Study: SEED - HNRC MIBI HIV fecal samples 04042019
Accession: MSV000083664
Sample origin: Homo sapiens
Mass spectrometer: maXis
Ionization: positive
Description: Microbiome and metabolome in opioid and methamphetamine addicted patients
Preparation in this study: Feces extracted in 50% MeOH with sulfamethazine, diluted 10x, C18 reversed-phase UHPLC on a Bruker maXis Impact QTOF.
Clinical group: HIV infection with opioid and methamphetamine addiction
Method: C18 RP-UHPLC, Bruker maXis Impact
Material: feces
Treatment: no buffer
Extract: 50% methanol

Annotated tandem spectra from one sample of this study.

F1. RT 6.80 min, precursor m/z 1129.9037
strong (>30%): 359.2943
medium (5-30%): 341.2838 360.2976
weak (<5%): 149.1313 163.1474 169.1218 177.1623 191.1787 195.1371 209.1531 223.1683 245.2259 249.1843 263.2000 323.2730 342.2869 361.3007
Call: No confident match or formula.

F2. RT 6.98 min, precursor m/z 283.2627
strong (>30%): 69.0693 [C5H9+] 79.0528 [C6H7+] 81.0692 [C6H9+] 83.0840 [C6H11+] 93.0691 [C7H9+] 95.0839 [C7H11+] 97.0634 [C6H9O+] 97.1007 [C7H13+] 107.0846 [C8H11+] 121.1002 [C9H13+] 135.1159 [C10H15+] 139.1116 [C9H15O+] 149.1318 [C11H17+] 163.1470
medium (5-30%): 109.0998 [C8H13+] 111.0786 [C7H11O+] 111.1154 [C8H15+] 123.1163 [C9H15+] 125.0955 [C8H13O+] 153.1260 [C10H17O+] 177.1633 191.1781
Call: The ion is C18H35O2+. Likely class: Fatty Acyls. (p = 1.00)

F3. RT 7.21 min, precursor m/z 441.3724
strong (>30%): 165.0903 [C10H13O2+]
medium (5-30%): 107.0844 [C8H11+] 109.1008 [C8H13+] 119.0844 [C9H11+] 121.0990 133.1018 135.1143 145.1007 [C11H13+] 147.1189 149.1316 [C11H17+] 159.1157 [C12H15+] 161.1308 [C12H17+] 163.1474 [C12H19+] 166.0929 187.1481 189.1651 203.1798 215.1766 [C16H23+] 229.1925 [C17H25+] 269.2256 [C20H29+] 423.3572 [C30H47O+] 424.3629
Call: The ion is C30H49O2+. (p = 0.99)

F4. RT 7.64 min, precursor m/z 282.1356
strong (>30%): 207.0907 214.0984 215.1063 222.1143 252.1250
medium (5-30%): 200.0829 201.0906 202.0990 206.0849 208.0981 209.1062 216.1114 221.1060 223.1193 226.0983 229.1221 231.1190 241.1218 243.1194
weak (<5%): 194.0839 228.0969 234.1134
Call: No confident match or formula.

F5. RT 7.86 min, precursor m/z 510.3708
strong (>30%): 142.0253 [C2H9NO4P+] 147.1159 [C11H15+] 161.1312 [C12H17+] 369.3505 [C27H45+ from *C1CCC2(C)C(=CCC3C2CCC2(C)C(C(C)CCCC(C)C)CCC32)C1]
medium (5-30%): 95.0844 [C7H11+] 109.1010 [C8H13+] 111.1156 [C8H15+] 121.1005 [C9H13+] 123.1158 [C9H15+] 133.1011 [C10H13+] 135.1161 [C10H15+] 149.1326 175.1477 [C13H19+] 189.1622 [C14H21+] 201.1626 [C15H21+] 203.1788 [C15H23+] 215.1784 [C16H23+] 229.1940 [C17H25+] 243.2110 257.2255 [C19H29+] 259.2428 370.3533
Call: [M+H]+ of C29H52NO4P; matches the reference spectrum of CC(C)CCCC(C)C1CCC2C3CC=C4CC(OP(=O)(O)OCCN)CCC4(C)C3CCC12C.

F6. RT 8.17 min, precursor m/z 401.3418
strong (>30%): 137.0584 [C8H9O2+]
medium (5-30%): 138.0620 163.0736 [C10H11O2+] 177.0890 [C11H13O2+] 191.1052 [C12H15O2+]
weak (<5%): 81.0687 109.0626 111.1167 121.0638 151.0748 [C9H11O2+] 164.0785 178.0912
Call: The ion is C27H45O2+. (p = 0.99).
Chance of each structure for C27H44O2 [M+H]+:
  CC(=CCCC1(C)CCc2cc(O)cc(C)c2O1)CCCC(C)CCCC(C)C: 30%
  none of these: 70%

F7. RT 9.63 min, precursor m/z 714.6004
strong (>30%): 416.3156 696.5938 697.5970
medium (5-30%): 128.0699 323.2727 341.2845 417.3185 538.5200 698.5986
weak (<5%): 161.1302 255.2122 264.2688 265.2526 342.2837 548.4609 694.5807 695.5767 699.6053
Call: Unassigned.

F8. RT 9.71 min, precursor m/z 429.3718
strong (>30%): 165.0903 [C10H13O2+]
medium (5-30%): 149.0943 [C10H13O+] 163.1101 [C11H15O+] 166.0950 175.1107 [C12H15O+] 177.0899 [C11H13O2+] 189.1281 191.1055 [C12H15O2+] 205.1219 [C13H17O2+] 219.1371 [C14H19O2+] 233.1536
weak (<5%): 85.1014 135.0800 137.0941 139.0738 [C8H11O2+] 164.1148 173.1335 178.0939 187.1093 201.1264 215.1399 427.3015
Call: The ion is C29H49O2+. Likely class: Prenol lipids. (p = 0.96)

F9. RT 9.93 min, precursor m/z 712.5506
strong (>30%): 309.2569 [C23H33+] 337.2541 [C17H37O6+] 355.2622 [C24H35O2+] 430.2933 [C26H40NO4+] 696.5939 697.5961 709.5226 710.5289
medium (5-30%): 145.1003 [C11H13+] 149.1317 [C11H17+] 201.1628 [C15H21+] 215.1772 [C16H23+] 227.1422 [C16H19O+] 245.1532 310.2590 338.2564 356.2686 [C24H36O2+•] 412.2820 [C26H38NO3+] 414.2990 [C26H40NO3+] 415.3038 [C23H43O6+] 431.2985 578.5114 [C36H68NO4+]
Call: Ion C44H74NO6+, likely [M+H]+ of C44H73NO6; structure open. Likely class: Steroids and steroid derivatives. (p = 0.90).
Chance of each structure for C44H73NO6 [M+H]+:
  CCCCCCCCC=CCCCCCCCC(=O)OC1CCC2(C)C(CCC3C2CC(=O)C2(C)C(C(C)CCC(=O)NCC(=O)O)CCC32)C1 (in silico): 16%
  none of these: 84%

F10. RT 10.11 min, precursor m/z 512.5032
strong (>30%): 242.2466 [C15H32NO+] 252.2679 [C17H34N+] 270.2776 [C17H36NO+] 494.4914 [C32H64NO2+] 495.4963
medium (5-30%): 109.0979 142.9372 240.2666 [C16H34N+] 243.2512 253.2695 256.2640 266.2853 271.2803 284.2960 288.2881 [C17H38NO2+] 450.4711 451.4672 476.4800 [C32H62NO+] 496.5012 510.5025
weak (<5%): 97.0998 [C7H13+] 228.2341
Call: Ion C32H66NO3+, likely [M+H]+ of C32H65NO3; structure open. Likely class: Sphingolipids. (p = 0.99)

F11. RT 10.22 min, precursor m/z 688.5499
strong (>30%): 339.2688 414.2990 [C26H40NO3+]
medium (5-30%): 147.1151 [C11H15+] 149.1313 [C11H17+] 158.0795 [C7H12NO3+] 161.1336 201.1613 [C15H21+] 203.1393 203.1776 [C15H23+] 215.1798 217.1567 [C15H21O+] 229.1591 229.1922 [C17H25+] 304.1898 [C18H26NO3+] 321.2561 [C24H33+] 340.2744 415.3052 416.3071 435.2820 602.4819 685.5002
weak (<5%): 278.1725 [C16H24NO3+]
Call: Ion C42H74NO6+, likely [M+H]+ of C42H73NO6; structure open. Likely class: Steroids and steroid derivatives. (p = 0.94).
Chance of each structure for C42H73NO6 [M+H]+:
  CCCCCCCCCCCCCCCC(=O)OC1CCC2(C)C(CCC3C2CC(O)C2(C)C(C(C)CCC(=O)NCC(=O)O)CCC32)C1: 45%
  none of these: 55%

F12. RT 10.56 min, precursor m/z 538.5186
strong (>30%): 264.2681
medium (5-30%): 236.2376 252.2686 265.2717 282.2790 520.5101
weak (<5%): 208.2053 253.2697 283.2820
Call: ceramide; Cer 18:1;O2/16:0; C34H67NO3; [M+H]+.

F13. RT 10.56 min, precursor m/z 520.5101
strong (>30%): 264.2682
medium (5-30%): 236.2350 [C16H30N+] 252.2677 [C17H34N+] 265.2715 282.2791
weak (<5%): 95.0843 208.2064 253.2696 283.2811 520.5098 [precursor]
Call: Fragments are those of a ceramide. Mass fits Cer 18:1;O2/16:0, C34H67NO3, as [M+H-H2O]+. Double-bond positions are not determined.

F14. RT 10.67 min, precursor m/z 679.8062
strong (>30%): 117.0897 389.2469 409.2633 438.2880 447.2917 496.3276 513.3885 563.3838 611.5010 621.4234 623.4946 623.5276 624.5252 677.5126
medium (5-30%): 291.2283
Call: Unknown.

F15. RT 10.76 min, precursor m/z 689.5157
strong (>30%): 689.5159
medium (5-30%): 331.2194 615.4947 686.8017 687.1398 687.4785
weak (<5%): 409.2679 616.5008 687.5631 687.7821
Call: No confident match or formula.

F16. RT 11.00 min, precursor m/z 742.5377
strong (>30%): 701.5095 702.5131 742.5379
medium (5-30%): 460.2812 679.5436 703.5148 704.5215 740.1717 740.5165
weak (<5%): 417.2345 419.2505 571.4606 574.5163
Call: Unassigned.

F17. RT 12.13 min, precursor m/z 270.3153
strong (>30%): 270.3145 [precursor]
medium (5-30%): 186.2199 [C12H28N+]
weak (<5%): 102.1254 187.2197 213.1142 230.1431 254.2441 256.2659
Call: The ion is C18H40N+. Likely class: Organonitrogen compounds. (p = 0.93)
